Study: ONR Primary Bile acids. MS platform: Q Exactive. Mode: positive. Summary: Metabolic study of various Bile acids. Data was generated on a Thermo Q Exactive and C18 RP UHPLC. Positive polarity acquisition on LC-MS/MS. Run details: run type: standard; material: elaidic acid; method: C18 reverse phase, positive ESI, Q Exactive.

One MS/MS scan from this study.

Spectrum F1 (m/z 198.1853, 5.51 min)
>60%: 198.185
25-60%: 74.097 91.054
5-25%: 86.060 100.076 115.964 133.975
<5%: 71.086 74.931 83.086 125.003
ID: Best ion formula, uncertain: C12H24NO+. Confidence 0.90.
Peaks:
- 71.086: C5H11+ (loss of C7H13NO)
- 74.097: C4H12N+ (loss of C8H12O)
- 83.086: C6H11+ (loss of C6H13NO)
- 86.060: C4H8NO+ (loss of C8H16)
- 91.054: C7H7+ (loss of C5H17NO)
- 100.076: C5H10NO+ (loss of C7H14)
- 198.185: C12H24NO+ (precursor)
